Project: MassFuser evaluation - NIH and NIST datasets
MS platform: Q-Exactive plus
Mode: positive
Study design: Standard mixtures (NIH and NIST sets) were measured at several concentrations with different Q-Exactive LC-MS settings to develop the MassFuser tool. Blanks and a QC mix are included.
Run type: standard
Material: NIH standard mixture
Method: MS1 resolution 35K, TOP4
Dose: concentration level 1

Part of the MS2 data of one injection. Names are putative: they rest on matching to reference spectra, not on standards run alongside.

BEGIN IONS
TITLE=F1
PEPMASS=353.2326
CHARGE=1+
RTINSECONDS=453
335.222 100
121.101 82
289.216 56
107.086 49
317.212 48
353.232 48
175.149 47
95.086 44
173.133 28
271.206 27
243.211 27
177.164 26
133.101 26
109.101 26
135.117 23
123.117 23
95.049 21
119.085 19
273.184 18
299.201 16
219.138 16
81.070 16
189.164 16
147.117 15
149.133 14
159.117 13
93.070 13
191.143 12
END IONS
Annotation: The ion is C20H33O5+. Confidence 1.00.
Peak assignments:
- 353.232: C20H33O5+ (precursor)
- 335.222: C20H31O4+
- 317.212: C20H29O3+
- 299.201: C20H27O2+
- 289.216: C19H29O2+
- 273.184: C18H25O2+
- 271.206: C19H27O+
- 243.211: C18H27+
- 219.138: C14H19O2+
- 191.143: C13H19O+
- 189.164: C14H21+
- 177.164: C13H21+
- 175.149: C13H19+
- 173.133: C13H17+
- 159.117: C12H15+
- 149.133: C11H17+
- 147.117: C11H15+
- 135.117: C10H15+
- 133.101: C10H13+
- 123.117: C9H15+
- 121.101: C9H13+
- 119.085: C9H11+
- 109.101: C8H13+
- 107.086: C8H11+
- 95.086: C7H11+
- 95.049: C6H7O+
- 93.070: C7H9+
- 81.070: C6H9+

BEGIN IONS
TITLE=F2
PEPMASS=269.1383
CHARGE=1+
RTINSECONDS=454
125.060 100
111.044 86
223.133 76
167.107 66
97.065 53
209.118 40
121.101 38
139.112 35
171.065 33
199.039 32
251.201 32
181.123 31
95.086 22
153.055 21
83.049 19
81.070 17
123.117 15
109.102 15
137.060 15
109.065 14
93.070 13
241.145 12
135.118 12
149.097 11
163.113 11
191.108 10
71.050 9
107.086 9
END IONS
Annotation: The ion is C14H21O5+. Confidence 1.00.
Peak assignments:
- 223.133: C13H19O3+
- 209.118: C12H17O3+
- 191.108: C12H15O2+
- 181.123: C11H17O2+
- 171.065: C8H11O4+
- 167.107: C10H15O2+
- 163.113: C11H15O+
- 153.055: C8H9O3+
- 149.097: C10H13O+
- 139.112: C9H15O+
- 137.060: C8H9O2+
- 135.118: C10H15+
- 125.060: C7H9O2+
- 123.117: C9H15+
- 121.101: C9H13+
- 111.044: C6H7O2+
- 109.102: C8H13+
- 109.065: C7H9O+
- 107.086: C8H11+
- 97.065: C6H9O+
- 95.086: C7H11+
- 93.070: C7H9+
- 83.049: C5H7O+
- 81.070: C6H9+
- 71.050: C4H7O+

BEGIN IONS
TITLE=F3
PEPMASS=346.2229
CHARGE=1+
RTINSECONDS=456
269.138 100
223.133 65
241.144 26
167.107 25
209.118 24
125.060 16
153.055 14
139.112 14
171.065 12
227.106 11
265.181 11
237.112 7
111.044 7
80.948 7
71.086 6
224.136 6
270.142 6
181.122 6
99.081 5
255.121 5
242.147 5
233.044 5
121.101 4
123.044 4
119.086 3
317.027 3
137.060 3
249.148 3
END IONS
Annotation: Best formula C17H28O6 as [M+NH4]+; not identified further.
Peak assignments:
- 269.138: C14H21O5+
- 265.181: C16H25O3+
- 241.144: C13H21O4+
- 181.122: C11H17O2+
- 171.065: C8H11O4+
- 167.107: C10H15O2+
- 153.055: C8H9O3+
- 139.112: C9H15O+
- 125.060: C7H9O2+
- 123.044: C7H7O2+
- 121.101: C9H13+
- 111.044: C6H7O2+
- 99.081: C6H11O+
- 71.086: C5H11+

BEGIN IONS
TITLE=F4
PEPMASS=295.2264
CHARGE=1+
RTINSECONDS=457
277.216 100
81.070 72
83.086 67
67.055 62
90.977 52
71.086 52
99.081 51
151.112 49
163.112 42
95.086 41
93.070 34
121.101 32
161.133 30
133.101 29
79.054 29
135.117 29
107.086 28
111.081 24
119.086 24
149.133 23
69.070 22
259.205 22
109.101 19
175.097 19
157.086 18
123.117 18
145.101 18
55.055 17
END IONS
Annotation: The ion is C18H31O3+. Confidence 1.00.
Peak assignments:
- 277.216: C18H29O2+
- 259.205: C18H27O+
- 163.112: C11H15O+
- 161.133: C12H17+
- 157.086: C8H13O3+
- 151.112: C10H15O+
- 149.133: C11H17+
- 145.101: C11H13+
- 135.117: C10H15+
- 133.101: C10H13+
- 123.117: C9H15+
- 121.101: C9H13+
- 119.086: C9H11+
- 111.081: C7H11O+
- 109.101: C8H13+
- 107.086: C8H11+
- 99.081: C6H11O+
- 95.086: C7H11+
- 93.070: C7H9+
- 83.086: C6H11+
- 81.070: C6H9+
- 79.054: C6H7+
- 71.086: C5H11+
- 69.070: C5H9+
- 67.055: C5H7+
- 55.055: C4H7+

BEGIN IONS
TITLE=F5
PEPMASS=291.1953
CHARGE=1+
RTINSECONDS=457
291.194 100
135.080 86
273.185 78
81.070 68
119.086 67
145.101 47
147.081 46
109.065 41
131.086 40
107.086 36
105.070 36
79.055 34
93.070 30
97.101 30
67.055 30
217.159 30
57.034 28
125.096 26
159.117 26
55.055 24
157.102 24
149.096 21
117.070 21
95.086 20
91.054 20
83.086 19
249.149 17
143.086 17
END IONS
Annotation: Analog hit: FA 18:3;O2 | [M+H-H2O]+ | delta -2.0157 | -H2. Ion formula C18H27O3+. Treat the relationship as a lead only.
Peak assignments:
- 291.194: C18H27O3+ (precursor)
- 273.185: C18H25O2+
- 159.117: C12H15+
- 157.102: C12H13+
- 149.096: C10H13O+
- 147.081: C10H11O+
- 145.101: C11H13+
- 143.086: C11H11+
- 135.080: C9H11O+
- 131.086: C10H11+
- 125.096: C8H13O+
- 119.086: C9H11+
- 117.070: C9H9+
- 109.065: C7H9O+
- 107.086: C8H11+
- 105.070: C8H9+
- 97.101: C7H13+
- 95.086: C7H11+
- 93.070: C7H9+
- 91.054: C7H7+
- 83.086: C6H11+
- 81.070: C6H9+
- 79.055: C6H7+
- 67.055: C5H7+
- 57.034: C3H5O+
- 55.055: C4H7+

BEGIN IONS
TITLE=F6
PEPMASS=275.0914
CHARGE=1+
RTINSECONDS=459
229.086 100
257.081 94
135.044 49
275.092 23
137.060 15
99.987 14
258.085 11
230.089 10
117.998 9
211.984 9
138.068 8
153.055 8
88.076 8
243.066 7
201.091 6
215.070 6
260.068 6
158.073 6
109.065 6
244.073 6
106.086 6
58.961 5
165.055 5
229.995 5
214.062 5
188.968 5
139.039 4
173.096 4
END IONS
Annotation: Ion C15H15O5+, likely [M+H]+ of C15H14O5; structure open. Confidence 0.90.
Peak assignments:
- 275.092: C15H15O5+ (precursor)
- 257.081: C15H13O4+
- 243.066: C14H11O4+
- 229.086: C14H13O3+
- 215.070: C13H11O3+
- 201.091: C13H13O2+
- 165.055: C9H9O3+
- 153.055: C8H9O3+
- 139.039: C7H7O3+
- 137.060: C8H9O2+
- 135.044: C8H7O2+
- 109.065: C7H9O+

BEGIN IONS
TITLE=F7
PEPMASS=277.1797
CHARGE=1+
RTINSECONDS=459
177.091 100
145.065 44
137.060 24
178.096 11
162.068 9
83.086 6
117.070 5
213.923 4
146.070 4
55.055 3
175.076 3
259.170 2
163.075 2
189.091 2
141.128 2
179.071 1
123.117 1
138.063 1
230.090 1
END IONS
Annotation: Level 2: 6-Gingerol | C17H26O4 | [M+H-H2O]+ | CCCCCC(O)CC(=O)CCc1ccc(O)c(OC)c1. Compound class: Phenols.
Peak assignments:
- 259.170: C17H23O2+
- 189.091: C12H13O2+
- 179.071: C10H11O3+ (piece *C(=O)CCc1ccc(O)c(OC)c1)
- 177.091: C11H13O2+
- 175.076: C11H11O2+
- 163.075: C10H11O2+
- 145.065: C10H9O+
- 141.128: C9H17O+
- 137.060: C8H9O2+
- 123.117: C9H15+
- 117.070: C9H9+
- 83.086: C6H11+
- 55.055: C4H7+

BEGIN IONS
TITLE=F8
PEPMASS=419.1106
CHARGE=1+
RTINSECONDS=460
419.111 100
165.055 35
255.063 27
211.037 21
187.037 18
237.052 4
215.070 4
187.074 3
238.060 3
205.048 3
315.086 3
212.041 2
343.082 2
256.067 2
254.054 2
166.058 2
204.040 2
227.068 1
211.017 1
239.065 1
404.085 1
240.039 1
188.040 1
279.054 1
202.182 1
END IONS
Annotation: Ion C22H20NaO7+, likely [M+Na]+ of C22H20O7; structure open. Class: Azaphilones. Confidence 0.97.
Peak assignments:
- 419.111: C22H20NaO7+ (precursor)
- 343.082: C18H15O7+
- 315.086: C17H15O6+
- 255.063: C13H12NaO4+
- 237.052: C13H10NaO3+
- 215.070: C13H11O3+
- 211.037: C11H8NaO3+
- 205.048: C9H10NaO4+
- 187.037: C9H8NaO3+
- 165.055: C9H9O3+
Ranked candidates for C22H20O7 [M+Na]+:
- 0.30 CC=CC1=CC2=CC(=O)C(C)(OC(=O)c3c(C)cc(O)cc3OC)C(=O)C2=CO1
- 0.70 not listed

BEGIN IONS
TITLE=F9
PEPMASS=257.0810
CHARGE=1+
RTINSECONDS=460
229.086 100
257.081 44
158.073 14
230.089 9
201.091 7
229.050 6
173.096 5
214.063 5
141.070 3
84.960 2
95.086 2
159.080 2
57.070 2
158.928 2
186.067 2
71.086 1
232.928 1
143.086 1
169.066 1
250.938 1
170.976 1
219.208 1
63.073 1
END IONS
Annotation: The ion is C15H13O4+. Confidence 1.00.
Peak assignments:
- 257.081: C15H13O4+ (precursor)
- 229.086: C14H13O3+
- 229.050: C13H9O4+
- 201.091: C13H13O2+
- 173.096: C12H13O+
- 158.073: C11H10O+•

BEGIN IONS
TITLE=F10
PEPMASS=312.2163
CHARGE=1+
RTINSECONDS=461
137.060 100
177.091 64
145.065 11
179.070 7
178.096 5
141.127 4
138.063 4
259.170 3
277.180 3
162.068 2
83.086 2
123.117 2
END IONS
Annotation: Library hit: 6-Gingerol; C17H26O4; [M+NH4]+; CCCCCC(O)CC(=O)CCc1ccc(O)c(OC)c1. Compound class: Benzenoids / Phenols.
Peak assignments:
- 259.170: C17H23O2+
- 145.065: C10H9O+
- 137.060: C8H9O2+

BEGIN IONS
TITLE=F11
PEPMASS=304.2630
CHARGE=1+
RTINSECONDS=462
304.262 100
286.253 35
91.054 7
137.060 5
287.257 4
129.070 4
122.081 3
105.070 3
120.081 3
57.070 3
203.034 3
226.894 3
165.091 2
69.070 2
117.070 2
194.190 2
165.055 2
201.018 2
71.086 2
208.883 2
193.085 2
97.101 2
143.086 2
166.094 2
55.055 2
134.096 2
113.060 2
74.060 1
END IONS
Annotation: Ion C20H34NO+, likely [M+H]+ of C20H33NO; structure open. Confidence 0.93.
Peak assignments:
- 304.262: C20H34NO+ (precursor)
- 286.253: C20H32N+
- 194.190: C13H24N+
- 143.086: C11H11+
- 134.096: C9H12N+
- 129.070: C10H9+
- 120.081: C8H10N+
- 117.070: C9H9+
- 105.070: C8H9+
- 97.101: C7H13+
- 91.054: C7H7+
- 71.086: C5H11+
- 69.070: C5H9+
- 57.070: C4H9+
- 55.055: C4H7+
Ranked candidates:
- 0.52 2-benzyl-5-nonylpyrrolidin-3-ol, CCCCCCCCCC1CC(O)C(Cc2ccccc2)N1 as [M+H]+
- 0.04 2-amino-1-phenyltetradecane-3,5-diol, CCCCCCCCCC(O)CC(O)C(N)Cc1ccccc1 as [M+H-H2O]+
- 0.03 CCCCCCCCC=CCC(O)C(N)Cc1ccccc1 as [M+H]+ (in silico)
- 0.41 not listed

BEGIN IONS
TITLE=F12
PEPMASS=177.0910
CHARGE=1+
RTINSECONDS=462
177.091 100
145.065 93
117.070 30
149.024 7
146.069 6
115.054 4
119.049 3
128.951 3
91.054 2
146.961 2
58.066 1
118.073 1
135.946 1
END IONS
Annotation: The ion is C11H13O2+. Possibly formed in the source. Confidence 1.00.
Peak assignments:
- 177.091: C11H13O2+ (precursor)
- 145.065: C10H9O+
- 117.070: C9H9+
